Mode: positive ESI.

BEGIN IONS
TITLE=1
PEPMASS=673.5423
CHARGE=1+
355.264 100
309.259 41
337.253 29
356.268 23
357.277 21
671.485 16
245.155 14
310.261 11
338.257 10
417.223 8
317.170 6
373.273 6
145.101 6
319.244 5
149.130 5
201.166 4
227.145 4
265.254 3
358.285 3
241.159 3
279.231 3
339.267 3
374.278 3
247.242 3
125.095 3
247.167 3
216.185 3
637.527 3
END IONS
Main product ions: 357.277 C24H37O2+, 355.264 C24H35O2+, 337.253 C24H33O+, 309.259 C23H33+. Ion C42H73O6+, likely [M+H]+ of C42H72O6; structure open. Class: Steroids and steroid derivatives. Retention time: 10.1 min.
Chance of each structure for C42H72O6 [M+H]+: 9% CCCCCCC(O)CCCCCCCCCCC(=O)OC1CCC2(C)C(CCC3C2CC(=O)C2(C)C(C(C)CCC(=O)O)CCC32)C1 (in silico); 7% CCCCCCCCC=CCCCCCCCC(=O)OC1CCC2(C)C(C1)CC(O)C1C2CC(O)C2(C)C(C(C)CCC(=O)O)CCC12; 84% something else

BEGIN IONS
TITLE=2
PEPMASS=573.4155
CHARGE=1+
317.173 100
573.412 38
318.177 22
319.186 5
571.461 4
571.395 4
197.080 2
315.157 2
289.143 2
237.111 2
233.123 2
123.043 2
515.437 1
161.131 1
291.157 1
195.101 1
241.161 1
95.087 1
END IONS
Main product ions: 319.186 C17H28NaO4+, 317.173 C17H26NaO4+. Ion C33H58NaO6+, likely [M+Na]+ of C33H58O6; structure open. Retention time: 10.2 min.

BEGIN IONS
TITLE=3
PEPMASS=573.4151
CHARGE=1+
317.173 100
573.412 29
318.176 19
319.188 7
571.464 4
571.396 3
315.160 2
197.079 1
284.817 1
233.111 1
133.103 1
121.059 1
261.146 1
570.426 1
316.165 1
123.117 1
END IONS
Fragments: 319.188 C17H28NaO4+, 317.173 C17H26NaO4+. Ion C33H58NaO6+, likely [M+Na]+ of C33H58O6; structure open. Retention time: 10.2 min.

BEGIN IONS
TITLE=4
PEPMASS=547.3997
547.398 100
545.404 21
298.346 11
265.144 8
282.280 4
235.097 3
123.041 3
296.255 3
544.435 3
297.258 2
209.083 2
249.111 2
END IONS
Not annotated. Retention time: 10.3 min.

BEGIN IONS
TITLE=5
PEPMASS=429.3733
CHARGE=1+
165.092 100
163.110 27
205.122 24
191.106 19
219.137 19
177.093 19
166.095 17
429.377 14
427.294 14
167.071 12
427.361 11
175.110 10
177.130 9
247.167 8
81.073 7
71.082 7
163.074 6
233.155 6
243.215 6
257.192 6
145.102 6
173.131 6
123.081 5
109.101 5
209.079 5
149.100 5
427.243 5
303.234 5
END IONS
Peaks explained: 205.122 C13H17O2+, 191.106 C12H15O2+, 165.092 C10H13O2+. Ion formula C29H49O2+; adduct and structure open. Class: Prenol lipids. Retention time: 10.6 min.
Chance of each structure for C29H48O2 [M+H]+: 26% Cc1c(C)c2c(c(C)c1O)CCC(C)(C=CCC(C)CCCC(C)CCCC(C)C)O2; 74% something else

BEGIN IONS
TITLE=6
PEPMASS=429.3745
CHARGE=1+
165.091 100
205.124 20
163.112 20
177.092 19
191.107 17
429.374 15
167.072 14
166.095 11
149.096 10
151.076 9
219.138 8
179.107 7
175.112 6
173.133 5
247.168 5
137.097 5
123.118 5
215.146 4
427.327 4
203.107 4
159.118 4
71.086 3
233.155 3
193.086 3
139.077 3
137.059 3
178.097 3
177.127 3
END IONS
Fragments: 205.124 C13H17O2+, 177.092 C11H13O2+, 165.091 C10H13O2+, 163.112 C11H15O+. Ion formula C29H49O2+; adduct and structure open. Class: Prenol lipids. Retention time: 10.7 min.
Chance of each structure: 12% Cc1c(C)c2c(c(C)c1O)C=CC(C)(CCCC(C)CCCC(C)CCCC(C)C)O2 as [M+H]+; 9% Tocopherylquinone, CC1=C(C)C(=O)C(CCC(C)(O)CCCC(C)CCCC(C)CCCC(C)C)=C(C)C1=O as [M+H-H2O]+; 4% Cc1c(C)c2c(c(C)c1O)CCC(C)(CCCC(C)CCCC(C)CCCC(C)(C)O)O2 as [M+H-H2O]+; 3% 13-hydroxy-alpha-tocopherol, Cc1c(C)c2c(c(C)c1O)CCC(C)(CCCC(C)CCCC(C)CCCC(C)CO)O2 as [M+H-H2O]+; 72% something else

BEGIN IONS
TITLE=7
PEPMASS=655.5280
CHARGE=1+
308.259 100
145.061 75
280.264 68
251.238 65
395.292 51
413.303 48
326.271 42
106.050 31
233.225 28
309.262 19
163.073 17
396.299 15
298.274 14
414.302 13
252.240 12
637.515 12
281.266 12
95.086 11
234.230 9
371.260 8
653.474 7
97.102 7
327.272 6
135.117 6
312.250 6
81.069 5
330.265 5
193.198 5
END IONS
Fragment formulas: 308.259 C19H34NO2+, 280.264 C18H34NO+, 251.238 C17H31O+, 145.061 C5H9N2O3+. Ion C37H71N2O7+, likely [M+H]+ of C37H70N2O7; structure open. Class: Carboxylic acids and derivatives. Retention time: 10.8 min.
Chance of each structure for C37H70N2O7 [M+H]+: 49% CC(C)CCCCCCCCCCCC(=O)OC(CCCCCCCCCCCC(C)C)CC(=O)NCC(=O)NC(CO)C(=O)O; 5% NAGlySer 15:0/17:0, CCCCCCCCCCCCCCC(=O)OC(CCCCCCCC)CCCCCCCC(=O)NCC(=O)NC(CO)C(=O)O; 46% something else

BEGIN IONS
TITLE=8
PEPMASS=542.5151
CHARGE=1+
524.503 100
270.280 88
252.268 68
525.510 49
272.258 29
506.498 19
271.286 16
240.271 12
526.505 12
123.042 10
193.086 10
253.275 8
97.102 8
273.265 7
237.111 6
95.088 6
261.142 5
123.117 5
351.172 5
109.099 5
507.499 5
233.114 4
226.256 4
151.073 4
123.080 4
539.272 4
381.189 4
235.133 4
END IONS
Main product ions: 524.503 C33H66NO3+, 272.258 C16H34NO2+, 270.280 C17H36NO+, 252.268 C17H34N+. Ion C33H68NO4+, likely [M+H]+ of C33H67NO4; structure open. Class: Sphingolipids. Retention time: 10.9 min.

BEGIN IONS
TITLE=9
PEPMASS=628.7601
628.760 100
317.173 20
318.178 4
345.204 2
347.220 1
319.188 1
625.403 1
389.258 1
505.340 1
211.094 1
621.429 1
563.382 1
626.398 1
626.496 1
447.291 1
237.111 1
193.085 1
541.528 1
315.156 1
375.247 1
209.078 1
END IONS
Unknown. Retention time: 11.3 min.

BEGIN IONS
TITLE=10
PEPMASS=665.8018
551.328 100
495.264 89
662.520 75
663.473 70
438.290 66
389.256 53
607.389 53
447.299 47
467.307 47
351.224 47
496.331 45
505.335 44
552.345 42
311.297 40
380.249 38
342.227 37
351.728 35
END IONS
Unassigned. Retention time: 11.9 min.

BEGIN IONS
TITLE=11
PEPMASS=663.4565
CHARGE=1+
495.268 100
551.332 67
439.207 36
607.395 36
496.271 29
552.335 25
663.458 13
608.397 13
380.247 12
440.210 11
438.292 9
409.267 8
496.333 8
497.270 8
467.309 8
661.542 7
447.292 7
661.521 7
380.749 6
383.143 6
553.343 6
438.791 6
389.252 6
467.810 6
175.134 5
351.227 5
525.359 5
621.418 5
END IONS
Losses: C4H8 (butene) to 607.395. Level 3: C42H63O4P | [M+H]+ | Tris(2,4-di-tert-butylphenyl)phosphate or isomer | CC(C)(C)c1ccc(OP(=O)(Oc2ccc(C(C)(C)C)cc2C(C)(C)C)Oc2ccc(C(C)(C)C)cc2C(C)(C)C)c(C(C)(C)C)c1. Class: Organic phosphoric acids and derivatives. Retention time: 11.9 min.

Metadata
Source: Homo sapiens
MS platform: maXis
Preparation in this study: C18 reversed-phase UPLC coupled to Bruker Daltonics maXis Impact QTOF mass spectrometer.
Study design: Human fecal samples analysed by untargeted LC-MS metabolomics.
Method: C18 reversed-phase UPLC, Bruker maXis Impact QTOF
Material: feces
Project: ONR - Human- QTOF
